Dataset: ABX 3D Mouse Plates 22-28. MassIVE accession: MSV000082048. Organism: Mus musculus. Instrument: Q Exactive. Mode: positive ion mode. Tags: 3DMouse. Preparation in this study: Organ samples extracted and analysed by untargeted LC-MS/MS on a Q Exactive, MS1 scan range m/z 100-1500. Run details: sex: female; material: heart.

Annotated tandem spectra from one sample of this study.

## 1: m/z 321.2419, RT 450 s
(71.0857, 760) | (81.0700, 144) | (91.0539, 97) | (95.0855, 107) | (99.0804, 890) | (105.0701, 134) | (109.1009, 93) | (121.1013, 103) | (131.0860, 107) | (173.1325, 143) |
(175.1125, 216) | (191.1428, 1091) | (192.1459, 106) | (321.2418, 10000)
Composition C20H33O3+; not identified further.
Assigned peaks: 71.0857: C5H11+ | 81.0700: C6H9+ | 91.0539: C7H7+ | 95.0855: C7H11+ | 99.0804: C6H11O+ | 105.0701: C8H9+ | 109.1009: C8H13+ | 121.1013: C9H13+ | 131.0860: C10H11+ (C10H22O3 lost) | 173.1325: C13H17+ (C7H16O3 lost) | 175.1125: C12H15O+ (C8H18O2 lost) | 191.1428: C13H19O+ (C7H14O2 lost) | 321.2418: C20H33O3+ precursor

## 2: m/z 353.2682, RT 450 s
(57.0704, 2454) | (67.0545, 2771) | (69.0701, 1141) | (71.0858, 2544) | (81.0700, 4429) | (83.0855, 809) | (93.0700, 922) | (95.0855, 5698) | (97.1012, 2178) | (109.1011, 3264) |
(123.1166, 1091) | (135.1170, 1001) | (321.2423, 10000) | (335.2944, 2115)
Tentative composition C21H37O4+. Another ion of the same compound would help confirm this.
Assigned peaks: 57.0704: C4H9+ | 67.0545: C5H7+ | 69.0701: C5H9+ | 71.0858: C5H11+ | 81.0700: C6H9+ | 83.0855: C6H11+ | 93.0700: C7H9+ | 95.0855: C7H11+ | 97.1012: C7H13+ | 109.1011: C8H13+ | 123.1166: C9H15+ | 135.1170: C10H15+ | 321.2423: C20H33O3+ (CH4O lost)

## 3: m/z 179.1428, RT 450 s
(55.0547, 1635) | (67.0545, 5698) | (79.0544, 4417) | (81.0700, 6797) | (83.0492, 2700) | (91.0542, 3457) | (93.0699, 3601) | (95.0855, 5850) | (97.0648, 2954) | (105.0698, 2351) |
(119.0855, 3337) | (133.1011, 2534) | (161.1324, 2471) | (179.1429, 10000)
Composition C12H19O+; not identified further.
Assigned peaks: 55.0547: C4H7+ (C8H12O lost) | 67.0545: C5H7+ (C7H12O lost) | 79.0544: C6H7+ (C6H12O lost) | 81.0700: C6H9+ (C6H10O lost) | 83.0492: C5H7O+ (C7H12 lost) | 91.0542: C7H7+ (C5H12O lost) | 93.0699: C7H9+ (C5H10O lost) | 95.0855: C7H11+ (C5H8O lost) | 97.0648: C6H9O+ (C6H10 lost) | 105.0698: C8H9+ (C4H10O lost) | 119.0855: C9H11+ (C3H8O lost) | 133.1011: C10H13+ (C2H6O lost) | 161.1324: C12H17+ (H2O lost) | 179.1429: C12H19O+ precursor
